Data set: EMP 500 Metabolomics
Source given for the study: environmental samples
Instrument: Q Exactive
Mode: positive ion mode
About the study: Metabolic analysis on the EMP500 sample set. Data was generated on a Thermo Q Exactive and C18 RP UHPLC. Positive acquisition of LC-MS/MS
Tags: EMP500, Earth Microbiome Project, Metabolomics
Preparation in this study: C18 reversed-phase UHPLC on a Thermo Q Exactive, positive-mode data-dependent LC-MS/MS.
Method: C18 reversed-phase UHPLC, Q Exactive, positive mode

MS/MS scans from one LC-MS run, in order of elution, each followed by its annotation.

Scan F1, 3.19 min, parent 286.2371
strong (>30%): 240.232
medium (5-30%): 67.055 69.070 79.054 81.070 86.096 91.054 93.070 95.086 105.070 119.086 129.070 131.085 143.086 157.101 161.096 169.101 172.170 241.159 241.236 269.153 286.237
Ion C16H32NO3+, likely [M+H]+ of C16H31NO3; structure open.
Annotated peaks: m/z 286.237 precursor | m/z 240.232 C15H30NO+ (CH2O2 lost) | m/z 172.170 C10H22NO+ | m/z 157.101 C12H13+ | m/z 143.086 C11H11+ | m/z 131.085 C10H11+ | m/z 129.070 C10H9+ | m/z 119.086 C9H11+ | m/z 105.070 C8H9+ | m/z 95.086 C7H11+ | m/z 93.070 C7H9+ | m/z 91.054 C7H7+ | m/z 86.096 C5H12N+ | m/z 81.070 C6H9+ | m/z 79.054 C6H7+ | m/z 69.070 C5H9+ | m/z 67.055 C5H7+

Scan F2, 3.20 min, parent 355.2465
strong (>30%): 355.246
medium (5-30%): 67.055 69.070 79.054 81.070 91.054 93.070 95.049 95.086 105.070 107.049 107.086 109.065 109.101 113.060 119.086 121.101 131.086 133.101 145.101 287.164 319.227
Ion formula probably C20H35O5+. Another ion of the same compound would help confirm this.
Annotated peaks: m/z 355.246 precursor | m/z 319.227 C20H31O3+ (2 H2O lost) | m/z 145.101 C11H13+ | m/z 133.101 C10H13+ | m/z 131.086 C10H11+ | m/z 121.101 C9H13+ | m/z 119.086 C9H11+ | m/z 113.060 C6H9O2+ | m/z 109.101 C8H13+ | m/z 109.065 C7H9O+ | m/z 107.086 C8H11+ | m/z 107.049 C7H7O+ | m/z 105.070 C8H9+ | m/z 95.086 C7H11+ | m/z 95.049 C6H7O+ | m/z 93.070 C7H9+ | m/z 91.054 C7H7+ | m/z 81.070 C6H9+ | m/z 79.054 C6H7+ | m/z 69.070 C5H9+ | m/z 67.055 C5H7+

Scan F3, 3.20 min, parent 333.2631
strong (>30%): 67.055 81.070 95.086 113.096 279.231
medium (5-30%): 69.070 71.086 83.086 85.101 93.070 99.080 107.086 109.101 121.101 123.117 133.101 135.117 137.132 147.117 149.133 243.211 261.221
Ion C18H37O5+, likely [M+H]+ of C18H36O5; structure open.
Annotated peaks: m/z 279.231 C18H31O2+ (3 H2O lost) | m/z 261.221 C18H29O+ (H8O4 lost) | m/z 243.211 C18H27+ (H10O5 lost) | m/z 149.133 C11H17+ | m/z 147.117 C11H15+ | m/z 137.132 C10H17+ | m/z 135.117 C10H15+ | m/z 133.101 C10H13+ | m/z 123.117 C9H15+ | m/z 121.101 C9H13+ | m/z 113.096 C7H13O+ | m/z 109.101 C8H13+ | m/z 107.086 C8H11+ | m/z 99.080 C6H11O+ | m/z 95.086 C7H11+ | m/z 93.070 C7H9+ | m/z 85.101 C6H13+ | m/z 83.086 C6H11+ | m/z 81.070 C6H9+ | m/z 71.086 C5H11+ | m/z 69.070 C5H9+ | m/z 67.055 C5H7+
Chance of each structure for C18H36O5 [M+H]+: 0.05 CCCCCC(O)C(O)CC(O)CCCCCCCCC(=O)O (in silico) | 0.04 9,10,13-trihydroxystearic acid, CCCCCC(O)CCC(O)C(O)CCCCCCCC(=O)O | 0.03 9,12,13-trihydroxyoctadecanoic acid, CCCCCC(O)C(O)CCC(O)CCCCCCCC(=O)O (in silico) | 0.88 none of these

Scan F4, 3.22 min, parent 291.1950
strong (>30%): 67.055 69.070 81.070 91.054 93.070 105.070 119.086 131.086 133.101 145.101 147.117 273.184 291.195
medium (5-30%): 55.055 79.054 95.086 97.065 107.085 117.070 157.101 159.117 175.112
Ion formula C18H27O3+; adduct and structure open.
Annotated peaks: m/z 291.195 precursor | m/z 273.184 C18H25O2+ (H2O lost) | m/z 175.112 C12H15O+ | m/z 159.117 C12H15+ | m/z 157.101 C12H13+ | m/z 147.117 C11H15+ | m/z 145.101 C11H13+ | m/z 133.101 C10H13+ | m/z 131.086 C10H11+ | m/z 119.086 C9H11+ | m/z 117.070 C9H9+ | m/z 107.085 C8H11+ | m/z 105.070 C8H9+ | m/z 97.065 C6H9O+ | m/z 95.086 C7H11+ | m/z 93.070 C7H9+ | m/z 91.054 C7H7+ | m/z 81.070 C6H9+ | m/z 79.054 C6H7+ | m/z 69.070 C5H9+ | m/z 67.055 C5H7+ | m/z 55.055 C4H7+

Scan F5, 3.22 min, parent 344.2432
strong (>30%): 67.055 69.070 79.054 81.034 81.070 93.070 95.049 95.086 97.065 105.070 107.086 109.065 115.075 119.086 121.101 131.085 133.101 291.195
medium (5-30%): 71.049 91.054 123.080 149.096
Ion C18H34NO5+, likely [M+NH4]+ of C18H30O5; structure open.
Annotated peaks: m/z 291.195 C18H27O3+ (2 H2O + NH3 lost) | m/z 149.096 C10H13O+ | m/z 133.101 C10H13+ | m/z 131.085 C10H11+ | m/z 123.080 C8H11O+ | m/z 121.101 C9H13+ | m/z 119.086 C9H11+ | m/z 115.075 C6H11O2+ | m/z 109.065 C7H9O+ | m/z 107.086 C8H11+ | m/z 105.070 C8H9+ | m/z 97.065 C6H9O+ | m/z 95.086 C7H11+ | m/z 95.049 C6H7O+ | m/z 93.070 C7H9+ | m/z 91.054 C7H7+ | m/z 81.070 C6H9+ | m/z 81.034 C5H5O+ | m/z 79.054 C6H7+ | m/z 71.049 C4H7O+ | m/z 69.070 C5H9+ | m/z 67.055 C5H7+

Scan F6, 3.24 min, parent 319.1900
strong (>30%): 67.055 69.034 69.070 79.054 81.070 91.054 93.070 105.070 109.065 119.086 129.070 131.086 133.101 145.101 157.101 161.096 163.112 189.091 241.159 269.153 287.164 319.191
Ion C19H27O4+, likely [M+H]+ of C19H26O4; structure open.
Annotated peaks: m/z 319.191 precursor | m/z 287.164 C18H23O3+ (CH4O lost) | m/z 269.153 C18H21O2+ (CH6O2 lost) | m/z 241.159 C17H21O+ (C2H6O3 lost) | m/z 189.091 C12H13O2+ | m/z 163.112 C11H15O+ | m/z 161.096 C11H13O+ | m/z 157.101 C12H13+ | m/z 145.101 C11H13+ | m/z 133.101 C10H13+ | m/z 131.086 C10H11+ | m/z 129.070 C10H9+ | m/z 119.086 C9H11+ | m/z 109.065 C7H9O+ | m/z 105.070 C8H9+ | m/z 93.070 C7H9+ | m/z 91.054 C7H7+ | m/z 81.070 C6H9+ | m/z 79.054 C6H7+ | m/z 69.070 C5H9+ | m/z 69.034 C4H5O+ | m/z 67.055 C5H7+
Chance of each structure for C19H26O4 [M+H]+: 0.21 C=CCC1=C(C)C(O)(C=CC(C)=CC(=O)OC)C(C)(C)CC1=O | 0.04 COC(=O)C1(C)CCC(=O)C(C)=C1C=CC(C)=CCCC(C)=O | 0.75 none of these

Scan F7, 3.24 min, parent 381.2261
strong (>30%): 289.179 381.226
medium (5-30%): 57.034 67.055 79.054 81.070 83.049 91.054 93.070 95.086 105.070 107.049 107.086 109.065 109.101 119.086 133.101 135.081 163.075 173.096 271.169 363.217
Ion formula probably C21H33O6+.
Annotated peaks: m/z 381.226 precursor | m/z 363.217 C21H31O5+ (H2O lost) | m/z 289.179 C18H25O3+ (C3H8O3 lost) | m/z 271.169 C18H23O2+ | m/z 173.096 C12H13O+ | m/z 163.075 C10H11O2+ | m/z 135.081 C9H11O+ | m/z 133.101 C10H13+ | m/z 119.086 C9H11+ | m/z 109.101 C8H13+ | m/z 109.065 C7H9O+ | m/z 107.086 C8H11+ | m/z 107.049 C7H7O+ | m/z 105.070 C8H9+ | m/z 95.086 C7H11+ | m/z 93.070 C7H9+ | m/z 91.054 C7H7+ | m/z 83.049 C5H7O+ | m/z 81.070 C6H9+ | m/z 79.054 C6H7+ | m/z 67.055 C5H7+ | m/z 57.034 C3H5O+

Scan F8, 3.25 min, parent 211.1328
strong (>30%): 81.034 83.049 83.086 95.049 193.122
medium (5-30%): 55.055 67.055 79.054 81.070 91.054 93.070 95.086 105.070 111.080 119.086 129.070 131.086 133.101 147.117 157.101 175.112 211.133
Ion formula C12H19O3+; adduct and structure open.
Annotated peaks: m/z 211.133 precursor | m/z 193.122 C12H17O2+ (H2O lost) | m/z 175.112 C12H15O+ (2 H2O lost) | m/z 157.101 C12H13+ (3 H2O lost) | m/z 147.117 C11H15+ (CH2O2 + H2O lost) | m/z 133.101 C10H13+ (C2H6O3 lost) | m/z 131.086 C10H11+ (C2H8O3 lost) | m/z 129.070 C10H9+ (C2H10O3 lost) | m/z 119.086 C9H11+ (C3H8O3 lost) | m/z 111.080 C7H11O+ | m/z 105.070 C8H9+ | m/z 95.086 C7H11+ | m/z 95.049 C6H7O+ | m/z 93.070 C7H9+ | m/z 91.054 C7H7+ | m/z 83.086 C6H11+ | m/z 83.049 C5H7O+ | m/z 81.070 C6H9+ | m/z 81.034 C5H5O+ | m/z 79.054 C6H7+ | m/z 67.055 C5H7+ | m/z 55.055 C4H7+

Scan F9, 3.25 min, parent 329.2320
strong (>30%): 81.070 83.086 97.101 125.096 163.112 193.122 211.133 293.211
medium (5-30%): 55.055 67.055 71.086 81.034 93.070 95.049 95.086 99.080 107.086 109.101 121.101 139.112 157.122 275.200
Ion C18H33O5+, likely [M+H]+ of C18H32O5; structure open.
Annotated peaks: m/z 293.211 C18H29O3+ (2 H2O lost) | m/z 275.200 C18H27O2+ (3 H2O lost) | m/z 211.133 C12H19O3+ | m/z 163.112 C11H15O+ | m/z 157.122 C9H17O2+ | m/z 139.112 C9H15O+ | m/z 125.096 C8H13O+ | m/z 121.101 C9H13+ | m/z 109.101 C8H13+ | m/z 107.086 C8H11+ | m/z 99.080 C6H11O+ | m/z 97.101 C7H13+ | m/z 95.086 C7H11+ | m/z 95.049 C6H7O+ | m/z 93.070 C7H9+ | m/z 83.086 C6H11+ | m/z 81.070 C6H9+ | m/z 81.034 C5H5O+ | m/z 71.086 C5H11+ | m/z 67.055 C5H7+ | m/z 55.055 C4H7+

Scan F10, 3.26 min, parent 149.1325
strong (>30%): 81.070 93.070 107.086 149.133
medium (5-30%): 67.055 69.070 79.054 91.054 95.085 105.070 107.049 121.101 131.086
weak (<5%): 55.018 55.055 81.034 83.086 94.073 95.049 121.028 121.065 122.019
Ion formula C11H17+; adduct and structure open.
Annotated peaks: m/z 149.133 precursor | m/z 121.101 C9H13+ (C2H4 lost) | m/z 107.086 C8H11+ (C3H6 lost) | m/z 105.070 C8H9+ (C3H8 lost) | m/z 95.085 C7H11+ (C4H6 lost) | m/z 93.070 C7H9+ (C4H8 lost) | m/z 91.054 C7H7+ (C4H10 lost) | m/z 83.086 C6H11+ (C5H6 lost) | m/z 81.070 C6H9+ (C5H8 lost) | m/z 79.054 C6H7+ (C5H10 lost) | m/z 69.070 C5H9+ (C6H8 lost) | m/z 67.055 C5H7+ (C6H10 lost) | m/z 55.055 C4H7+ (C7H10 lost)

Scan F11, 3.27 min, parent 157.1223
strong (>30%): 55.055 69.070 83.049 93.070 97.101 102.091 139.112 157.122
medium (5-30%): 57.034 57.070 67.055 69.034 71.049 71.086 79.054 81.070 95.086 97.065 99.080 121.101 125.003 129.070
Ion formula C9H17O2+; adduct and structure open.
Annotated peaks: m/z 157.122 precursor | m/z 139.112 C9H15O+ (H2O lost) | m/z 121.101 C9H13+ (2 H2O lost) | m/z 99.080 C6H11O+ (C3H6O lost) | m/z 97.101 C7H13+ (C2H4O2 lost) | m/z 97.065 C6H9O+ (C3H8O lost) | m/z 95.086 C7H11+ (C2H6O2 lost) | m/z 93.070 C7H9+ (C2H8O2 lost) | m/z 83.049 C5H7O+ (C4H10O lost) | m/z 81.070 C6H9+ (C3H8O2 lost) | m/z 79.054 C6H7+ (C3H10O2 lost) | m/z 71.086 C5H11+ (C4H6O2 lost) | m/z 71.049 C4H7O+ (C5H10O lost) | m/z 69.070 C5H9+ (C4H8O2 lost) | m/z 69.034 C4H5O+ (C5H12O lost) | m/z 67.055 C5H7+ (C4H10O2 lost) | m/z 57.070 C4H9+ | m/z 57.034 C3H5O+ | m/z 55.055 C4H7+

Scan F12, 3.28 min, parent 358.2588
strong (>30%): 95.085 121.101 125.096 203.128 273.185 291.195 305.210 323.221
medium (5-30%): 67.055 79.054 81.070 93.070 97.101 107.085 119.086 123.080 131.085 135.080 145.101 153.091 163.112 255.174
Ion C19H36NO5+, likely [M+NH4]+ of C19H32O5; structure open.
Annotated peaks: m/z 323.221 C19H31O4+ (H2O + NH3 lost) | m/z 305.210 C19H29O3+ (2 H2O + NH3 lost) | m/z 291.195 C18H27O3+ (CH9NO2 lost) | m/z 273.185 C18H25O2+ (CH11NO3 lost) | m/z 255.174 C18H23O+ | m/z 203.128 C10H19O4+ | m/z 163.112 C11H15O+ | m/z 153.091 C9H13O2+ | m/z 145.101 C11H13+ | m/z 135.080 C9H11O+ | m/z 131.085 C10H11+ | m/z 125.096 C8H13O+ | m/z 123.080 C8H11O+ | m/z 121.101 C9H13+ | m/z 119.086 C9H11+ | m/z 107.085 C8H11+ | m/z 97.101 C7H13+ | m/z 95.085 C7H11+ | m/z 93.070 C7H9+ | m/z 81.070 C6H9+ | m/z 79.054 C6H7+ | m/z 67.055 C5H7+
